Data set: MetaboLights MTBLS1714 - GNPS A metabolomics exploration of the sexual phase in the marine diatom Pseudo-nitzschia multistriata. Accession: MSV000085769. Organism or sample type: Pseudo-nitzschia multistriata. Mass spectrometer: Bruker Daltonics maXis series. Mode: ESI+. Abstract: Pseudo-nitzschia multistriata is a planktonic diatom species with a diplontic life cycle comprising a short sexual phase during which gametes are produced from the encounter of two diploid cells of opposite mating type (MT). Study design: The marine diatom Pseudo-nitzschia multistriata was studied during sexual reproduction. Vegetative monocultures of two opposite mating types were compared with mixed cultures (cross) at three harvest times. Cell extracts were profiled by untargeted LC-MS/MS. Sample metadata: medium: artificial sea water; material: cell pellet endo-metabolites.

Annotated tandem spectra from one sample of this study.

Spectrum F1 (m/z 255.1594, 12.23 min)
strong (>30%): 195.1382 [C12H19O2+ (C2H4O2 lost)]
medium (5-30%): 109.1012 [C8H13+ (C6H10O4 lost)] 139.0752 [C8H11O2+ (C6H12O2 lost)] 196.1418 151.1484 [C11H19+ (C3H4O4 lost)] 149.1324 [C11H17+ (C3H6O4 lost)] 167.1434 [C11H19O+ (C3H4O3 lost)] 137.0964 [C9H13O+ (C5H10O3 lost)] 191.1431 [C13H19O+ (CH2O2 + H2O lost)] 193.1584 [C13H21O+ (CH2O3 lost)]
Assignment: Composition C14H23O4+; not identified further.

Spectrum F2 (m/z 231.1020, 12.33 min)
strong (>30%): 185.0964 [C13H13O+ (CH2O2 lost)]
medium (5-30%): 186.0995 141.0702 [C11H9+ (C3H6O3 lost)] 115.0544 [C9H7+ (C5H8O3 lost)] 170.0725 169.0648 [C12H9O+ (C2H6O2 lost)] 152.0629 153.0698 [C12H9+ (C2H6O3 lost)] 142.0768
weak (<5%): 158.0725
Assignment: Ion C14H15O3+, likely [M+H]+ of C14H14O3; structure open. Class: Naphthalenes.

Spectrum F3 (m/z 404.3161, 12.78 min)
strong (>30%): 119.0493 [C8H7O+] 404.3163 [C25H42NO3+ precursor]
medium (5-30%): 91.0543 [C7H7+] 344.2953 [C23H38NO+ (C2H4O2 lost)] 120.0526 105.0706 [C8H9+]
weak (<5%): 137.0598 [C8H9O2+]
Assignment: Composition C25H42NO3+; not identified further.

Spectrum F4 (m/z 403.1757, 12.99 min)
strong (>30%): 119.0493 [C8H7O+]
medium (5-30%): 91.0543 [C7H7+] 105.0700 [C8H9+] 120.0526 147.0652 [C6H11O4+] 129.0546 [C6H9O3+] 137.0597 [C8H9O2+] 69.0334 [C4H5O+] 265.1067 [C14H17O5+ (C8H10O2 lost)]
weak (<5%): 121.0649 [C8H9O+]
Assignment: Ion C22H27O7+, likely [M+H]+ of C22H26O7; structure open. Class: Benzene and substituted derivatives.
Ranked candidates for C22H26O7 [M+H]+: Cc1ccc(C2OC3COC(c4ccc(CO)cc4)OC3C(C(O)CO)O2)cc1 (in silico) (6%); Cc1ccc(C2OCC3OC(c4ccc(CO)cc4)OC(C(O)CO)C3O2)cc1 (in silico) (4%); Cc1ccc(C(=O)OCC(O)C(O)C(O)C2COC(c3ccc(C)cc3)O2)cc1 (in silico) (4%); other (86%)

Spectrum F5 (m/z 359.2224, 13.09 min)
strong (>30%): 109.1014 [C8H13+]
medium (5-30%): 189.0909 [C12H13O2+ (C10H18O2 lost)] 67.0543 [C5H7+] 105.0699 [C8H9+] 161.0962 [C11H13O+ (C11H18O3 lost)] 110.1046 127.1120 [C8H15O+] 133.1012 [C10H13+] 128.0620 81.0699 [C6H9+]
Assignment: Composition C22H31O4+; not identified further.

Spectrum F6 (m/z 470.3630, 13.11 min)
strong (>30%): 470.3630 [C30H48NO3+ precursor]
medium (5-30%): 300.2321 [C20H30NO+ (C10H18O2 lost)] 109.1013 [C8H13+] 105.0704 [C8H9+] 273.2445 [C19H31N+•]
Assignment: Composition C30H48NO3+; not identified further.
Ranked candidates for C30H44O3 [M+NH4]+: Melliferone, CC1(C)CCC23CCC4(C)C5(C)CCC6C(C)(C)C(=O)CCC6(C)C5C=CC4(OC2=O)C3C1 (12%); other (88%)

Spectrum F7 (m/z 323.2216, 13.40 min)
strong (>30%): 231.1746 [C16H23O+ (C3H8O3 lost)] 213.1640 [C16H21+ (C3H10O4 lost)] 91.0544 [C7H7+] 133.1013 [C10H13+ (C9H18O4 lost)] 105.0701 [C8H9+] 147.1171 [C11H15+ (C8H16O4 lost)] 79.0543 [C6H7+] 93.0702 [C7H9+] 121.1013 [C9H13+] 119.0857 [C9H11+]
Assignment: Composition C19H31O4+; not identified further.

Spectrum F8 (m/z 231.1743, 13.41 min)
strong (>30%): 231.1748 [C16H23O+ precursor] 213.1642 [C16H21+ (H2O lost)] 91.0544 [C7H7+ (C9H16O lost)] 105.0702 [C8H9+ (C8H14O lost)]
medium (5-30%): 133.1015 [C10H13+ (C6H10O lost)] 79.0545 [C6H7+ (C10H16O lost)] 147.1172 [C11H15+ (C5H8O lost)] 119.0856 [C9H11+ (C7H12O lost)] 117.0701 [C9H9+ (C7H14O lost)] 131.0859 [C10H11+ (C6H12O lost)]
Assignment: Composition C16H23O+; not identified further.

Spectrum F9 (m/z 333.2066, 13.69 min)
strong (>30%): 149.0961 [C10H13O+ (C10H16O3 lost)] 105.0700 [C8H9+]
medium (5-30%): 255.1748 [C18H23O+ (C2H6O3 lost)] 197.1328 [C15H17+ (C5H12O4 lost)] 109.0652 [C7H9O+] 91.0542 [C7H7+] 189.1283 [C13H17O+ (C7H12O3 lost)] 119.0855 [C9H11+] 211.1488 [C16H19+ (C4H10O4 lost)] 121.1017 [C9H13+]
Assignment: Composition C20H29O4+; not identified further.

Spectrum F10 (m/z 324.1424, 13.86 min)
strong (>30%): 155.0319 [C5H8NaO4+ (C9H15NO2 lost)] 277.1417 123.1171 [C9H15+]
medium (5-30%): 81.0700 [C6H9+] 115.0395 [C5H7O3+] 324.1425 [C14H23NNaO6+ precursor] 278.1451 279.1208 [C13H20NaO5+ (CH3NO lost)]
weak (<5%): 156.0357 133.0500 [C5H9O4+ (C9H14NNaO2 lost)]
Assignment: Ion C14H23NNaO6+, likely [M+Na]+ of C14H23NO6; structure open. Class: Fatty Acyls.

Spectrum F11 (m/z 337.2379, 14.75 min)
strong (>30%): 337.2376 [C20H33O4+ precursor]
medium (5-30%): 319.2274 [C20H31O3+ (H2O lost)] 123.0805 [C8H11O+] 165.0906 [C10H13O2+ (C10H20O2 lost)] 111.0444 [C6H7O2+] 153.0910 [C9H13O2+ (C11H20O2 lost)] 277.2169 [C18H29O2+ (C2H4O2 lost)]
weak (<5%): 151.0754 [C9H11O2+ (C11H22O2 lost)] 335.2187 291.2324 [C19H31O2+ (CH2O2 lost)]
Assignment: Ion C20H33O4+, likely [M+H]+ of C20H32O4; structure open.

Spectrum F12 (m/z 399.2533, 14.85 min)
strong (>30%): 109.1013 [C8H13+]
medium (5-30%): 201.1277 [C14H17O+ (C11H18O3 lost)] 229.1230 [C15H17O2+ (C10H18O2 lost)] 173.0962 [C12H13O+] 67.0541 [C5H7+] 159.0805 [C11H11O+] 110.1049 119.0858 [C9H11+] 127.1119 [C8H15O+] 147.0805 [C10H11O+]
Assignment: Composition C25H35O4+; not identified further. Class: Prenol lipids.
